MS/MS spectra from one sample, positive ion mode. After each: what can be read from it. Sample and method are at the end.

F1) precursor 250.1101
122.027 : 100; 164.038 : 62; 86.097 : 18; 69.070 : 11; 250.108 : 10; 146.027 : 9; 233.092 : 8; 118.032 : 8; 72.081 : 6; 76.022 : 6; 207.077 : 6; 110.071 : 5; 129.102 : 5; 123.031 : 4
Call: Likely formula C10H19NO4S ([M+H]+, ion C10H20NO4S+). Class: Carboxylic acids and derivatives. Observed at 109 s.
Annotated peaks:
  69.070 C5H9+
  72.081 C4H10N+
  76.022 C2H6NS+
  86.097 C5H12N+
  118.032 C4H8NOS+
  122.027 C3H8NO2S+
  146.027 C5H8NO2S+
  164.038 C5H10NO3S+ loss of C5H10O
Structure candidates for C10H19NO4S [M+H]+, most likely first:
  N-acetylfelinine*, CC(=O)NC(CSC(C)(C)CCO)C(=O)O: 0.17
  CC(=O)NC(CSCCC(C)(C)O)C(=O)O: 0.04
  something else: 0.79

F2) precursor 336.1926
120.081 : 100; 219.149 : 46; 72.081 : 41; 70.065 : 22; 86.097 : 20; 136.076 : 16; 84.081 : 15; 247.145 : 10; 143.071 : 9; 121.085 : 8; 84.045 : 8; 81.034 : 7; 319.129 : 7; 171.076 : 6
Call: Likely formula C17H25N3O4 ([M+H]+, ion C17H26N3O4+). Observed at 114 s.
Annotated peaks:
  70.065 C4H8N+
  72.081 C4H10N+
  81.034 C5H5O+
  84.045 C4H6NO+
  84.081 C5H10N+
  86.097 C5H12N+
  120.081 C8H10N+
  136.076 C8H10NO+
  143.071 C7H11O3+
  171.076 C7H11N2O3+
  219.149 C13H19N2O+
  247.145 C14H19N2O2+ loss of C3H7NO2
Structure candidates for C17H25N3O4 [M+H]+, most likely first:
  Phe-Val-Ala, CC(NC(=O)C(NC(=O)C(N)Cc1ccccc1)C(C)C)C(=O)O: 0.45
  Phe-Ala-Val, CC(NC(=O)C(N)Cc1ccccc1)C(=O)NC(C(=O)O)C(C)C: 0.08
  something else: 0.47

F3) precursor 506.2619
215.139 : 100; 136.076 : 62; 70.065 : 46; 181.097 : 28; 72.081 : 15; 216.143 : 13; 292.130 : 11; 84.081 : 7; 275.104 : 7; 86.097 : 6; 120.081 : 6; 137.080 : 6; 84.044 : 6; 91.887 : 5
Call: Likely formula C24H35N5O7 ([M+H]+, ion C24H36N5O7+). Observed at 118 s.
Annotated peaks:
  70.065 C4H8N+
  72.081 C4H10N+
  84.044 C4H6NO+
  84.081 C5H10N+
  86.097 C5H12N+
  120.081 C8H10N+
  136.076 C8H10NO+
  181.097 C9H13N2O2+
  215.139 C10H19N2O3+
  275.104 C14H15N2O4+
  292.130 C14H18N3O4+
Structure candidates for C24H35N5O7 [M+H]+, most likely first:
  CC(C)C(NC(=O)C1CCCN1C(=O)C(CCC(N)=O)NC(=O)C(N)Cc1ccc(O)cc1)C(=O)O (in silico): 0.20
  CC(C)C(NC(=O)C(CCC(N)=O)NC(=O)C(N)Cc1ccc(O)cc1)C(=O)N1CCCC1C(=O)O: 0.04
  something else: 0.76

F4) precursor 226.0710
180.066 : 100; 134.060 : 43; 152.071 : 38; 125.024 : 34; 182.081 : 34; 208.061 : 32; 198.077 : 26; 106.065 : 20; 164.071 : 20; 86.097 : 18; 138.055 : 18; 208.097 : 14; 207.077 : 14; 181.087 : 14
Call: Likely formula C10H11NO5 ([M+H]+, ion C10H12NO5+). Observed at 121 s.
Annotated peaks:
  106.065 C7H8N+
  125.024 C6H5O3+
  134.060 C8H8NO+ loss of C2H4O4
  138.055 C7H8NO2+ loss of C3H4O3
  152.071 C8H10NO2+ loss of C2H2O3
  164.071 C9H10NO2+ loss of CH2O3
  180.066 C9H10NO3+ loss of CH2O2
  182.081 C9H12NO3+ loss of CO2
  198.077 C9H12NO4+ loss of CO
  208.061 C10H10NO4+ loss of H2O

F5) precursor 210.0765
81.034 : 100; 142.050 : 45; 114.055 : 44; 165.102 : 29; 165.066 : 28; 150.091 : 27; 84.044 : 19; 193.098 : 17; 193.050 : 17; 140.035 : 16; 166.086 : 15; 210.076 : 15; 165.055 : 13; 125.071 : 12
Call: Likely formula C10H11NO4 ([M+H]+, ion C10H12NO4+). Observed at 125 s.
Annotated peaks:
  81.034 C5H5O+
  84.044 C4H6NO+
  114.055 C5H8NO2+ loss of C5H4O2
  140.035 C6H6NO3+ loss of C4H6O
  142.050 C6H8NO3+ loss of C4H4O
  165.055 C9H9O3+ loss of CH3NO
  166.086 C9H12NO2+ loss of CO2
  193.050 C10H9O4+ loss of NH3
  210.076 C10H12NO4+ (precursor)
Structure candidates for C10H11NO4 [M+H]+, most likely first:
  1-(furan-2-ylmethyl)-5-oxopyrrolidine-2-carboxylic acid, O=C(O)C1CCC(=O)N1Cc1ccco1: 0.44
  1-(2-furylmethyl)-5-oxopyrrolidine-3-carboxylic acid, O=C(O)C1CC(=O)N(Cc2ccco2)C1: 0.06
  something else: 0.50

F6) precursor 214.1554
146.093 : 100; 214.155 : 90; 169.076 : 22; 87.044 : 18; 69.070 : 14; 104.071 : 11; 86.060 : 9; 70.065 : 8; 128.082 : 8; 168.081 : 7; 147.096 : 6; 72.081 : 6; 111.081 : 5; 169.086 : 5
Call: Likely formula C10H19N3O2 ([M+H]+, ion C10H20N3O2+). Observed at 126 s.
Annotated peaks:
  69.070 C5H9+
  70.065 C4H8N+
  72.081 C4H10N+
  86.060 C4H8NO+
  87.044 C4H7O2+
  104.071 C4H10NO2+
  111.081 C7H11O+
  128.082 C5H10N3O+ loss of C5H10O
  146.093 C5H12N3O2+ loss of C5H8
  214.155 C10H20N3O2+ (precursor)
Structure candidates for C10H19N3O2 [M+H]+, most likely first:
  CC(C)=CCNC(N)=NCCCC(=O)O: 0.21
  N-(3-carboxypropyl)-N-(3-methyl-2-butenyl) guanidine, CC(C)=CCN(CCCC(=O)O)C(=N)N: 0.10
  CC(C)=CCOC(=O)CCCN=C(N)N (in silico): 0.06
  something else: 0.63

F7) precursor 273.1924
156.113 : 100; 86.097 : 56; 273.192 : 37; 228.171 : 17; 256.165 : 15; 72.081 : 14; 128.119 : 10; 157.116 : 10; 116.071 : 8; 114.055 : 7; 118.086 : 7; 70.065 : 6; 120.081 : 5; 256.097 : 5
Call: Likely formula C12H24N4O3 ([M+H]+, ion C12H25N4O3+). Observed at 129 s.
Annotated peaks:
  70.065 C4H8N+
  72.081 C4H10N+
  86.097 C5H12N+
  114.055 C5H8NO2+
  116.071 C5H10NO2+
  118.086 C5H12NO2+
  120.081 C8H10N+
  128.119 C6H14N3+
  156.113 C7H14N3O+
  228.171 C11H22N3O2+ loss of CH3NO
  256.165 C12H22N3O3+ loss of NH3
  273.192 C12H25N4O3+ (precursor)

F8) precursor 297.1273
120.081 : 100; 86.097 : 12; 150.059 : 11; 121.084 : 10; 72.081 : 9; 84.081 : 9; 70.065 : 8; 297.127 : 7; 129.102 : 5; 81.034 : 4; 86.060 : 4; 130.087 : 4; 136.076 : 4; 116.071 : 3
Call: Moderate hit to H-Phe-Met-OH, CSCCC(NC(=O)C(N)Cc1ccccc1)C(=O)O; C14H20N2O3S as [M+H]+. The formula is firmer than the structure. Class: Organic acids and derivatives / Carboxylic acids and derivatives. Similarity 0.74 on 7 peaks. Observed at 133 s.
Annotated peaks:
  70.065 C4H8N+
  72.081 C4H10N+
  84.081 C5H10N+
  86.097 C5H12N+
  120.081 C8H10N+
  130.087 C6H12NO2+
  136.076 C8H10NO+
  150.059 C5H12NO2S+
  297.127 C14H21N2O3S+ (precursor)

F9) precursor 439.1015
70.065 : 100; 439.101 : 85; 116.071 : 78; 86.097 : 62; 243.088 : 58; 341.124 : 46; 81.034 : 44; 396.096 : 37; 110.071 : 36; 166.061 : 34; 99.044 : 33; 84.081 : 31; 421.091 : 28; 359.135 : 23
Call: Likely formula C17H19N4O8P ([M+H]+, ion C17H20N4O8P+). Class: Pteridines and derivatives. Observed at 135 s.
Annotated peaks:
  70.065 C4H8N+
  81.034 C5H5O+
  84.081 C5H10N+
  86.097 C5H12N+
  99.044 C5H7O2+
  110.071 C5H8N3+
  116.071 C5H10NO2+
  166.061 C7H8N3O2+
  243.088 C12H11N4O2+
  341.124 C17H17N4O4+ loss of H3PO4
  359.135 C17H19N4O5+ loss of HPO3
  396.096 C16H19N3O7P+ loss of HNCO
  421.091 C17H18N4O7P+ loss of H2O
  439.101 C17H20N4O8P+ (precursor)
Structure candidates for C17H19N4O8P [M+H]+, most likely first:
  Cc1cc2nc3c(O)nc(=O)nc-3n(CC(O)C(O)C3COP(=O)(O)O3)c2cc1C: 0.14
  Cc1cc2nc3c(=O)[nH]c(=O)nc-3n(CC(O)C3OP(=O)(O)OCC3O)c2cc1C (in silico): 0.03
  something else: 0.83

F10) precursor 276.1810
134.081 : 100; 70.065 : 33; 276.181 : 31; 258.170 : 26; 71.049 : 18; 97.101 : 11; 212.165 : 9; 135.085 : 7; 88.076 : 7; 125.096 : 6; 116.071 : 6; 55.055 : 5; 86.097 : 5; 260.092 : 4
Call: Likely formula C13H25NO5 ([M+H]+, ion C13H26NO5+). Observed at 138 s.
Annotated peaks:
  55.055 C4H7+
  70.065 C4H8N+
  71.049 C4H7O+
  86.097 C5H12N+
  88.076 C4H10NO+
  97.101 C7H13+
  116.071 C5H10NO2+
  125.096 C8H13O+
  134.081 C5H12NO3+
  212.165 C12H22NO2+ loss of CH2O2 + H2O
  258.170 C13H24NO4+ loss of H2O
  276.181 C13H26NO5+ (precursor)

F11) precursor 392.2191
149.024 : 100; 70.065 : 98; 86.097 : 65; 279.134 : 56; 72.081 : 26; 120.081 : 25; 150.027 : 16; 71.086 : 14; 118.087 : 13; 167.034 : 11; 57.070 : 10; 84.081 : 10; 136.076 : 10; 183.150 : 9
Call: Likely formula C20H29N3O5 ([M+H]+, ion C20H30N3O5+). Observed at 139 s.
Annotated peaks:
  57.070 C4H9+
  70.065 C4H8N+
  71.086 C5H11+
  72.081 C4H10N+
  84.081 C5H10N+
  86.097 C5H12N+
  118.087 C5H12NO2+
  120.081 C8H10N+
  136.076 C8H10NO+
  149.024 C8H5O3+
  167.034 C8H7O4+
  183.150 C10H19N2O+
  279.134 C14H19N2O4+
Structure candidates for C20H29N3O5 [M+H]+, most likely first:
  Leu-Pro-Tyr, CC(C)CC(N)C(=O)N1CCCC1C(=O)NC(Cc1ccc(O)cc1)C(=O)O: 0.06
  Ile-Pro-Tyr, CCC(C)C(N)C(=O)N1CCCC1C(=O)NC(Cc1ccc(O)cc1)C(=O)O: 0.03
  Leu-Tyr-Pro, CC(C)CC(N)C(=O)NC(Cc1ccc(O)cc1)C(=O)N1CCCC1C(=O)O: 0.03
  something else: 0.88

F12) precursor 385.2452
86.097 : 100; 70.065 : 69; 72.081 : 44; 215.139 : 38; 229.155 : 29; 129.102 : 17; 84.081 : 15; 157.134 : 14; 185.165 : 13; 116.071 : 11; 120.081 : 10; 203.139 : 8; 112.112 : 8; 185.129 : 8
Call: Likely formula C18H32N4O5 ([M+H]+, ion C18H33N4O5+). Class: Polypeptides. Observed at 149 s.
Annotated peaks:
  70.065 C4H8N+
  72.081 C4H10N+
  84.081 C5H10N+
  86.097 C5H12N+
  112.112 C7H14N+
  116.071 C5H10NO2+
  120.081 C8H10N+
  129.102 C6H13N2O+
  157.134 C8H17N2O+
  185.129 C9H17N2O2+
  185.165 C10H21N2O+
  203.139 C9H19N2O3+
  215.139 C10H19N2O3+
  229.155 C11H21N2O3+

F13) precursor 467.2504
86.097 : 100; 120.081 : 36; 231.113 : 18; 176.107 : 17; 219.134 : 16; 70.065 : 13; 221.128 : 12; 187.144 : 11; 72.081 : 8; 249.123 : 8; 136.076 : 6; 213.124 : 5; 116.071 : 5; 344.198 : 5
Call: Likely formula C22H34N4O7 ([M+H]+, ion C22H35N4O7+). Class: Polypeptides. Observed at 151 s.
Annotated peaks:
  70.065 C4H8N+
  72.081 C4H10N+
  86.097 C5H12N+
  116.071 C5H10NO2+
  120.081 C8H10N+
  136.076 C8H10NO+
  176.107 C11H14NO+
  187.144 C9H19N2O2+
  213.124 C10H17N2O3+
  219.134 C9H19N2O4+
  221.128 C12H17N2O2+
  231.113 C13H15N2O2+
  249.123 C13H17N2O3+
  344.198 C19H26N3O3+
Structure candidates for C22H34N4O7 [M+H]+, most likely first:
  CCC(C)C(NC(=O)C(NC(=O)C(N)Cc1ccccc1)C(C)O)C(=O)NC(CO)C(=O)O (in silico): 0.15
  something else: 0.85

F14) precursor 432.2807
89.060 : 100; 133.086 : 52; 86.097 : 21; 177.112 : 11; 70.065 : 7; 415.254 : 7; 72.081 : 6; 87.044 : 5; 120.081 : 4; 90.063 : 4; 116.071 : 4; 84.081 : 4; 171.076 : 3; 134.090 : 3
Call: The ion is C18H42NO10+. Class: Organooxygen compounds. Observed at 151 s.
Annotated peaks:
  87.044 C4H7O2+
  89.060 C4H9O2+
  133.086 C6H13O3+
  177.112 C8H17O4+
  415.254 C18H39O10+ loss of NH3

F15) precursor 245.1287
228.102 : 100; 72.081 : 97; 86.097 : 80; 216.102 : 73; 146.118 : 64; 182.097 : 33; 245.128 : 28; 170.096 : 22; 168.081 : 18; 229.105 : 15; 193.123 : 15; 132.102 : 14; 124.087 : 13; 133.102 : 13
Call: The ion is C14H17N2O2+. Observed at 153 s.
Annotated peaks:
  72.081 C4H10N+
  86.097 C5H12N+
  133.102 C10H13+
  168.081 C12H10N+ loss of C2H7NO2
  170.096 C12H12N+ loss of C2H5NO2
  182.097 C13H12N+ loss of CH5NO2
  216.102 C13H14NO2+ loss of CH3N
  228.102 C14H14NO2+ loss of NH3
  245.128 C14H17N2O2+ (precursor)

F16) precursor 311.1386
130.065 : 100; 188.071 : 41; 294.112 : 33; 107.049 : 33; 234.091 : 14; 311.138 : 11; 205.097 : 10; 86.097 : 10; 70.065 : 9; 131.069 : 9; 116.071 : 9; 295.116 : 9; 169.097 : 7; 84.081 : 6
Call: The ion is C18H19N2O3+. Observed at 158 s.
Annotated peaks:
  70.065 C4H8N+
  84.081 C5H10N+
  86.097 C5H12N+
  107.049 C7H7O+
  116.071 C5H10NO2+
  130.065 C9H8N+
  169.097 C8H13N2O2+
  188.071 C11H10NO2+
  205.097 C11H13N2O2+
  234.091 C16H12NO+ loss of C2H7NO2
  294.112 C18H16NO3+ loss of NH3
  311.138 C18H19N2O3+ (precursor)

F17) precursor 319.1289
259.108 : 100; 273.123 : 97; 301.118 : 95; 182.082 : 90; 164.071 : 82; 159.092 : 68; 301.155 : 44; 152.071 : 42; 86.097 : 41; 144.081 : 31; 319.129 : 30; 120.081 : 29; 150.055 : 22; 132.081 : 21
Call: Tentative composition C16H19N2O5+. Observed at 160 s.
Annotated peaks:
  86.097 C5H12N+
  120.081 C8H10N+
  132.081 C9H10N+
  144.081 C10H10N+
  150.055 C8H8NO2+
  152.071 C8H10NO2+
  159.092 C10H11N2+
  164.071 C9H10NO2+
  182.082 C9H12NO3+
  259.108 C14H15N2O3+ loss of C2H4O2
  273.123 C15H17N2O3+ loss of CH2O2
  301.118 C16H17N2O4+ loss of H2O
  319.129 C16H19N2O5+ (precursor)

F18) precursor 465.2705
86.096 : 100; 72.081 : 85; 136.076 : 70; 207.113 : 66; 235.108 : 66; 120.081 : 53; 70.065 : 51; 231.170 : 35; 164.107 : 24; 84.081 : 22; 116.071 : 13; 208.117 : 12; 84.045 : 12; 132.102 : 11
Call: Likely formula C23H36N4O6 ([M+H]+, ion C23H37N4O6+). Observed at 163 s.
Annotated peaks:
  70.065 C4H8N+
  72.081 C4H10N+
  84.045 C4H6NO+
  84.081 C5H10N+
  86.096 C5H12N+
  116.071 C5H10NO2+
  120.081 C8H10N+
  132.102 C6H14NO2+
  136.076 C8H10NO+
  164.107 C10H14NO+
  207.113 C11H15N2O2+
  231.170 C11H23N2O3+
  235.108 C12H15N2O3+

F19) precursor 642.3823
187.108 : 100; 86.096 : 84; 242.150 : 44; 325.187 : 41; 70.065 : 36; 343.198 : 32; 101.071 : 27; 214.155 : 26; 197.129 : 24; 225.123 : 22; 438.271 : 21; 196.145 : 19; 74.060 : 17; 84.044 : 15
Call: Likely formula C29H51N7O9 ([M+H]+, ion C29H52N7O9+). Class: Carboxylic acids and derivatives. Observed at 165 s.
Annotated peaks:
  70.065 C4H8N+
  74.060 C3H8NO+
  84.044 C4H6NO+
  86.096 C5H12N+
  101.071 C4H9N2O+
  187.108 C8H15N2O3+
  196.145 C10H18N3O+
  197.129 C10H17N2O2+
  214.155 C10H20N3O2+
  225.123 C11H17N2O3+
  242.150 C11H20N3O3+

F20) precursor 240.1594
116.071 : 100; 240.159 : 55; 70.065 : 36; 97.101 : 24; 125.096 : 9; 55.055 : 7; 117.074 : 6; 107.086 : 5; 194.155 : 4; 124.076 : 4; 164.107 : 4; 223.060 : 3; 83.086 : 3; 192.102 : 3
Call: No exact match. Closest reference: 3-hydroxylauroyl proline, CCCCCCCCCC(O)CC(=O)N1CCCC1C(=O)O ([M+H-H2O]+ 296.2220), shifted by -56.0626 (-C4H8). That gives C13H22NO3+. The link is tentative. Observed at 167 s.
Annotated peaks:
  55.055 C4H7+
  70.065 C4H8N+
  83.086 C6H11+
  97.101 C7H13+
  107.086 C8H11+
  116.071 C5H10NO2+
  125.096 C8H13O+
  194.155 C12H20NO+ loss of CH2O2
  240.159 C13H22NO3+ (precursor)

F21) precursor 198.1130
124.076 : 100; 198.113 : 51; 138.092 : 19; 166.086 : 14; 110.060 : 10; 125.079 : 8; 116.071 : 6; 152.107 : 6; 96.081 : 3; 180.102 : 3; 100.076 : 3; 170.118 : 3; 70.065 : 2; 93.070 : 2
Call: Likely formula C10H15NO3 ([M+H]+, ion C10H16NO3+). Observed at 172 s.
Annotated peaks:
  110.060 C6H8NO+ loss of C4H8O2
  116.071 C5H10NO2+ loss of C5H6O
  124.076 C7H10NO+ loss of C3H6O2
  138.092 C8H12NO+ loss of C2H4O2
  152.107 C9H14NO+ loss of CH2O2
  166.086 C9H12NO2+ loss of CH4O
  198.113 C10H16NO3+ (precursor)

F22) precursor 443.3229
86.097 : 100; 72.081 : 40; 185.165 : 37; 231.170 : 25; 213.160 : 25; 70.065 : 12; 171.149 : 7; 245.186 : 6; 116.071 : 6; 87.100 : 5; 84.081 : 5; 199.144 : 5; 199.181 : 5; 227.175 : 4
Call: Likely formula C22H42N4O5 ([M+H]+, ion C22H43N4O5+). Class: Polypeptides. Observed at 173 s.
Annotated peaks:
  70.065 C4H8N+
  72.081 C4H10N+
  84.081 C5H10N+
  86.097 C5H12N+
  116.071 C5H10NO2+
  171.149 C9H19N2O+
  185.165 C10H21N2O+
  199.144 C10H19N2O2+
  199.181 C11H23N2O+
  213.160 C11H21N2O2+
  227.175 C12H23N2O2+
  231.170 C11H23N2O3+
  245.186 C12H25N2O3+

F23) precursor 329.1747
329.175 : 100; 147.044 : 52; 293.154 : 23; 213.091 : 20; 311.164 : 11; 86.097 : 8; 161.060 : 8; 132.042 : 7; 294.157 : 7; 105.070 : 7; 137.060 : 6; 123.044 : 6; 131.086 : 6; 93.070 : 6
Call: The ion is best explained as C20H25O4+. Observed at 178 s.
Annotated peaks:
  93.070 C7H9+
  105.070 C8H9+
  123.044 C7H7O2+
  131.086 C10H11+
  137.060 C8H9O2+
  147.044 C9H7O2+
  161.060 C10H9O2+
  213.091 C14H13O2+
  293.154 C20H21O2+ loss of 2 H2O
  311.164 C20H23O3+ loss of H2O
  329.175 C20H25O4+ (precursor)

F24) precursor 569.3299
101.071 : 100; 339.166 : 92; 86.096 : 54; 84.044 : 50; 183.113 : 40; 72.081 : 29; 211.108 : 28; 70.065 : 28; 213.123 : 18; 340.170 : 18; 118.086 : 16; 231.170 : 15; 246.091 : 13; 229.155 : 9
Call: Likely formula C26H44N6O8 ([M+H]+, ion C26H45N6O8+). Class: Polypeptides. Observed at 180 s.
Annotated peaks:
  70.065 C4H8N+
  72.081 C4H10N+
  84.044 C4H6NO+
  86.096 C5H12N+
  101.071 C4H9N2O+
  118.086 C5H12NO2+
  183.113 C9H15N2O2+
  211.108 C10H15N2O3+
  213.123 C10H17N2O3+
  229.155 C11H21N2O3+
  231.170 C11H23N2O3+
  246.091 C15H10N4+•
  339.166 C15H23N4O5+
Structure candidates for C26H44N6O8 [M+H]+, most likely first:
  CCC(C)C(NC(=O)C(CCC(N)=O)NC(=O)C(NC(=O)C1CCC(=O)N1)C(C)C)C(=O)NC(C(=O)O)C(C)C (in silico): 0.06
  CC(C)CC(NC(=O)C(CCC(N)=O)NC(=O)C(NC(=O)C1CCC(=O)N1)C(C)C)C(=O)NC(C(=O)O)C(C)C (in silico): 0.05
  something else: 0.89

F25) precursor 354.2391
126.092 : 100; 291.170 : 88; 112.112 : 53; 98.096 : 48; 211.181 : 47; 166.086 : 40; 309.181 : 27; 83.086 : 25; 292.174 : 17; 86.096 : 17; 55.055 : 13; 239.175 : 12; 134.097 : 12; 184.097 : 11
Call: The ion is C18H32N3O4+. Observed at 182 s.
Annotated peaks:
  55.055 C4H7+
  83.086 C6H11+
  86.096 C5H12N+
  98.096 C6H12N+
  112.112 C7H14N+
  126.092 C7H12NO+
  134.097 C9H12N+
  166.086 C9H12NO2+
  184.097 C9H14NO3+
  211.181 C12H23N2O+
  239.175 C13H23N2O2+
  291.170 C16H23N2O3+ loss of C2H9NO
  309.181 C16H25N2O4+ loss of C2H7N

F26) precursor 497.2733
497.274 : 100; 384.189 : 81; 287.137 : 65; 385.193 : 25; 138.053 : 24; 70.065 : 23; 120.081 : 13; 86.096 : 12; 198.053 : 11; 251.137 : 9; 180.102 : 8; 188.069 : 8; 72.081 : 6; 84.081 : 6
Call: Likely formula C25H38N4O5 ([M+Na]+, ion C25H38N4NaO5+). Class: Polypeptides. Observed at 183 s.
Annotated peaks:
  70.065 C4H8N+
  72.081 C4H10N+
  84.081 C5H10N+
  86.096 C5H12N+
  120.081 C8H10N+
  138.053 C5H9NNaO2+
  180.102 C10H14NO2+
  188.069 C9H11NNaO2+
  198.053 C10H9NNaO2+
  251.137 C11H20N2NaO3+
  287.137 C14H20N2NaO3+
  384.189 C19H27N3NaO4+
  497.274 C25H38N4NaO5+ (precursor)
Structure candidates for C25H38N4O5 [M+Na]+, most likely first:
  CCC(C)C(NC(=O)C1CCCN1C(=O)C(Cc1ccccc1)NC(=O)C(N)C(C)C)C(=O)O (in silico): 0.07
  CC(C)CC(NC(=O)C1CCCN1C(=O)C(Cc1ccccc1)NC(=O)C(N)C(C)C)C(=O)O (in silico): 0.06
  something else: 0.87

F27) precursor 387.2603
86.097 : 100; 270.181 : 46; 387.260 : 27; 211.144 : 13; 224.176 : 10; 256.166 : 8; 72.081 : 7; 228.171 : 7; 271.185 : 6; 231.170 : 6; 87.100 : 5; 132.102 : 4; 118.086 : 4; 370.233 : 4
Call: Likely formula C18H34N4O5 ([M+H]+, ion C18H35N4O5+). Class: Carboxylic acids and derivatives. Observed at 186 s.
Annotated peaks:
  72.081 C4H10N+
  86.097 C5H12N+
  118.086 C5H12NO2+
  132.102 C6H14NO2+
  211.144 C11H19N2O2+
  224.176 C12H22N3O+
  228.171 C11H22N3O2+
  231.170 C11H23N2O3+
  256.166 C12H22N3O3+
  270.181 C13H24N3O3+
  370.233 C18H32N3O5+ loss of NH3
  387.260 C18H35N4O5+ (precursor)

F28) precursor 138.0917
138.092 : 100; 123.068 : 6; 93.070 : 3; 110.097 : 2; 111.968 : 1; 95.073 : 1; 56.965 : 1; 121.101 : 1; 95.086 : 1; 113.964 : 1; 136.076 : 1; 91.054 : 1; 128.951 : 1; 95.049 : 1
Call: The ion is C8H12NO+. Observed at 187 s.
Annotated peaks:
  91.054 C7H7+ loss of CH5NO
  93.070 C7H9+ loss of CH3NO
  95.049 C6H7O+ loss of C2H5N
  95.086 C7H11+ loss of HNCO
  110.097 C7H12N+ loss of CO
  123.068 C7H9NO+•
  138.092 C8H12NO+ (precursor)
Structure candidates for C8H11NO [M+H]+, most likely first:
  4-hydroxy-2,6-dimethylaniline, Cc1cc(O)cc(C)c1N: 0.13
  4-Amino-2,3-dimethylphenol, Cc1c(N)ccc(O)c1C: 0.04
  something else: 0.83

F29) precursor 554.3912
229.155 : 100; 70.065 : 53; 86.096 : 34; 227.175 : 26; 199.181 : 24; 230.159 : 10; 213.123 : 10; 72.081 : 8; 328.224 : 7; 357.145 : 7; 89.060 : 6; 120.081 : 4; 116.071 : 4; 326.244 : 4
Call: Likely formula C28H51N5O6 ([M+H]+, ion C28H52N5O6+). Class: Polypeptides. Observed at 189 s.
Annotated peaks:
  70.065 C4H8N+
  72.081 C4H10N+
  86.096 C5H12N+
  199.181 C11H23N2O+
  213.123 C10H17N2O3+
  227.175 C12H23N2O2+
  229.155 C11H21N2O3+
  328.224 C16H30N3O4+

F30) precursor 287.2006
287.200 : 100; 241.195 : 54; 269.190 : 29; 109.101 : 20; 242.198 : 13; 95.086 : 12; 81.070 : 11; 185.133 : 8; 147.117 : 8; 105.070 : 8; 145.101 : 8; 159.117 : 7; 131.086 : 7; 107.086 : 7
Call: The ion is C19H27O2+. Observed at 194 s.
Annotated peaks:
  81.070 C6H9+
  95.086 C7H11+
  105.070 C8H9+
  107.086 C8H11+
  109.101 C8H13+
  131.086 C10H11+
  145.101 C11H13+
  147.117 C11H15+
  159.117 C12H15+
  185.133 C14H17+
  241.195 C18H25+ loss of CH2O2
  269.190 C19H25O+ loss of H2O
  287.200 C19H27O2+ (precursor)

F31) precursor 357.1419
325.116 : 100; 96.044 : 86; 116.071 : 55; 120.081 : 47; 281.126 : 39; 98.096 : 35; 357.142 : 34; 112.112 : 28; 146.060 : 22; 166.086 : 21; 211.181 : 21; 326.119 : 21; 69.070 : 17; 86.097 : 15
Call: The ion is C17H22N2NaO5+. This ion alone may not settle the call. Observed at 196 s.
Annotated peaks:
  69.070 C5H9+
  86.097 C5H12N+
  96.044 C5H6NO+
  98.096 C6H12N+
  112.112 C7H14N+
  116.071 C5H10NO2+
  120.081 C8H10N+
  146.060 C9H8NO+
  166.086 C9H12NO2+
  281.126 C15H18N2NaO2+ loss of C2H4O3
  325.116 C16H18N2NaO4+ loss of CH4O
  357.142 C17H22N2NaO5+ (precursor)

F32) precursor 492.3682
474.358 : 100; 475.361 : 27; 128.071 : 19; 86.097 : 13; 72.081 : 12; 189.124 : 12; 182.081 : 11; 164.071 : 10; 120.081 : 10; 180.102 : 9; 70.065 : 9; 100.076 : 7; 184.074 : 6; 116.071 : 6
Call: Tentative composition C29H50NO5+. Observed at 198 s.
Annotated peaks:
  70.065 C4H8N+
  72.081 C4H10N+
  86.097 C5H12N+
  100.076 C5H10NO+
  116.071 C5H10NO2+
  120.081 C8H10N+
  128.071 C6H10NO2+
  164.071 C9H10NO2+
  180.102 C10H14NO2+
  182.081 C9H12NO3+
  474.358 C29H48NO4+ loss of H2O

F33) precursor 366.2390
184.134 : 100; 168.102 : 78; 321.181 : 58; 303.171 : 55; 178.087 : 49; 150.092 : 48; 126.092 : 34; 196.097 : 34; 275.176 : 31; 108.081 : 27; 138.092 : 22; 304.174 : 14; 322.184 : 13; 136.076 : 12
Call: Formula C19H31N3O4 ([M+H]+), rings plus double bonds: 6. No structure assigned. Observed at 199 s.
Annotated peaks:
  108.081 C7H10N+
  126.092 C7H12NO+
  136.076 C8H10NO+
  138.092 C8H12NO+
  150.092 C9H12NO+
  168.102 C9H14NO2+
  178.087 C10H12NO2+
  184.134 C10H18NO2+
  196.097 C10H14NO3+
  275.176 C16H23N2O2+ loss of C3H9NO2
  303.171 C17H23N2O3+ loss of C2H9NO
  321.181 C17H25N2O4+ loss of C2H7N
